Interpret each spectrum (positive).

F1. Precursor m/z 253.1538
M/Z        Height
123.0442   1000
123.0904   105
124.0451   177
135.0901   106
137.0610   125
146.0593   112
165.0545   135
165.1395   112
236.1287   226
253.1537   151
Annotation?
Tentative composition C13H21N2O3+. Estimated probability 0.57. RT = 1.7 min

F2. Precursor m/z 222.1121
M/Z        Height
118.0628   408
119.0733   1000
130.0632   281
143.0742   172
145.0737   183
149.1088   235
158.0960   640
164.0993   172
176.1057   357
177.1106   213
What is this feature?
C12H16NO3+; most likely C12H15NO3 as [M+H]+. No structure assigned. Estimated probability 0.97. RT = 2.4 min.
Chance of each structure for C12H15NO3 [M+H]+: 2-(2-oxopropylamino)-3-phenylpropanoic acid, CC(=O)CNC(Cc1ccccc1)C(=O)O, p=42%; other, p=58%

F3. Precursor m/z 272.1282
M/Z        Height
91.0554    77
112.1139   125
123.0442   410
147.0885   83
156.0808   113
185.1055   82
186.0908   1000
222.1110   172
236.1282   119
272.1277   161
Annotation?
C16H18NO3+; most likely C16H17NO3 as [M+H]+. No structure assigned. Estimated probability 0.84. RT = 4.0 min

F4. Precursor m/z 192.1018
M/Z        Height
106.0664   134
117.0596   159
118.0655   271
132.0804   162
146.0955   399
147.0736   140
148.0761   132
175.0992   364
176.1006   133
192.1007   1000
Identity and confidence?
Composition C11H14NO2+; not identified further. Estimated probability 0.98. RT = 3.6 min

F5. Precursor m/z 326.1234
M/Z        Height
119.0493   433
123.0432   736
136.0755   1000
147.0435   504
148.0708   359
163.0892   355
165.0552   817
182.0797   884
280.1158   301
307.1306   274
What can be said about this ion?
C15H20NO7+; most likely C15H19NO7 as [M+H]+. No structure assigned. Class: Carboxylic acids and derivatives. Estimated probability 0.95. RT = 0.6 min.
Chance of each structure for C15H19NO7 [M+H]+: O=C(O)CCCC(NC(Cc1ccc(O)cc1)C(=O)O)C(=O)O, p=32%; CC(O)(CC(=O)O)CC(=O)NC(Cc1ccc(O)cc1)C(=O)O (in silico), p=9%; other, p=59%

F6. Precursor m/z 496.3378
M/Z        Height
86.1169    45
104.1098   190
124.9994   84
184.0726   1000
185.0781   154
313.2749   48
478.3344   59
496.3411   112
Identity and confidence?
Composition C24H51NO7P+; not identified further. Class: Glycerophospholipids. Estimated probability 0.99. RT = 8.7 min

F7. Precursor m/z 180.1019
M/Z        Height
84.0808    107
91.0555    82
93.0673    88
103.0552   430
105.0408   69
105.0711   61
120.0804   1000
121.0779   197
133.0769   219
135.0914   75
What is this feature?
C10H14NO2+; most likely C10H13NO2 as [M+H]+. No structure assigned. Estimated probability 0.97. RT = 3.8 min

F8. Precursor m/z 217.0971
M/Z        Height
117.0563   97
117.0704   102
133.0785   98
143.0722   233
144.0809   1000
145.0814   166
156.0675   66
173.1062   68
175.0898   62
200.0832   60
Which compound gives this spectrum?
C12H13N2O2+; most likely C12H12N2O2 as [M+H]+. No structure assigned. Class: Indoles and derivatives. Estimated probability 0.96. RT = 4.0 min

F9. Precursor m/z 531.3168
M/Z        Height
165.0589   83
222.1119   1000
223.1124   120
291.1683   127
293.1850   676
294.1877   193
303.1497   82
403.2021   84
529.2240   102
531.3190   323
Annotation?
[M+H]+ of C28H42N4O6: Kukoamine A, O=C(CCc1ccc(O)c(O)c1)NCCCNCCCCNCCCNC(=O)CCc1ccc(O)c(O)c1, or an isomer much like it. Class: Phenols. Estimated probability 0.93. RT = 4.0 min.
Chance of each structure for C28H42N4O6 [M+H]+: Kukoamine A, O=C(CCc1ccc(O)c(O)c1)NCCCNCCCCNCCCNC(=O)CCc1ccc(O)c(O)c1, p=49%; Kukoamine B, NCCCN(CCCCNCCCNC(=O)CCc1ccc(O)c(O)c1)C(=O)CCc1ccc(O)c(O)c1, p=37%; Kukoamine C, NCCCN(CCCCN(CCCN)C(=O)CCc1ccc(O)c(O)c1)C(=O)CCc1ccc(O)c(O)c1, p=6%; Kukoamine D, NCCCNCCCCN(CCCNC(=O)CCc1ccc(O)c(O)c1)C(=O)CCc1ccc(O)c(O)c1, p=3%; other, p=5%

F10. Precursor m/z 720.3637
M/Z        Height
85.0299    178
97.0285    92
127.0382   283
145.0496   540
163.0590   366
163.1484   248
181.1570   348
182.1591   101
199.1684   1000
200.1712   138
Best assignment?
C30H58NO18+; most likely C30H54O18 as [M+NH4]+. No structure assigned. Estimated probability 0.96. RT = 5.5 min

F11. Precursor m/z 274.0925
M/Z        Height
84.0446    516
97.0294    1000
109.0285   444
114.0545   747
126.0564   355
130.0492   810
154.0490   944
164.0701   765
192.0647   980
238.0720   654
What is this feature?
Composition C11H16NO7+; not identified further. Class: Carboxylic acids and derivatives. Estimated probability 0.99. RT = 0.5 min

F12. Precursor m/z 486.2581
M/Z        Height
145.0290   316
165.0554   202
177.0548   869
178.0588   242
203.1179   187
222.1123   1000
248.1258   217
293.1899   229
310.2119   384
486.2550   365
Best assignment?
C26H36N3O6+; most likely C26H35N3O6 as [M+H]+. No structure assigned. Estimated probability 0.97. RT = 4.8 min.
Chance of each structure for C26H35N3O6 [M+H]+: COc1cc(C=CC(=O)NCCCCNCCCNC(=O)CCc2ccc(O)c(O)c2)ccc1O (in silico), p=10%; COc1cc(C=CC(=O)NCCCNCCCCNC(=O)CCc2ccc(O)c(O)c2)ccc1O (in silico), p=8%; other, p=82%

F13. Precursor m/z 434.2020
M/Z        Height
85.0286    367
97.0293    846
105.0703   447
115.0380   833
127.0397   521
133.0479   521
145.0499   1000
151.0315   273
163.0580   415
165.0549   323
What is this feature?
Composition C19H32NO10+; not identified further. Estimated probability 0.95. RT = 4.6 min

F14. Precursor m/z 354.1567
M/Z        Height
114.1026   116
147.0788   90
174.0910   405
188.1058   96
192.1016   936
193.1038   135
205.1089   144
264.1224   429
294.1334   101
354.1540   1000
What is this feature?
Composition C17H24NO7+; not identified further. Estimated probability 0.99. RT = 3.6 min

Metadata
Organism or sample type: Solanum tuberosum
MS platform: maXis Impact
Study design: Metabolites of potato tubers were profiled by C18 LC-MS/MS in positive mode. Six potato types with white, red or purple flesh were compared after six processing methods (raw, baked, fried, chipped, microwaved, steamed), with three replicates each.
Strain: Russet Burbank
Flesh color: White
Material: potato tuber
Method: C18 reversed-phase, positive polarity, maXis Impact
Treatment: Fries
Data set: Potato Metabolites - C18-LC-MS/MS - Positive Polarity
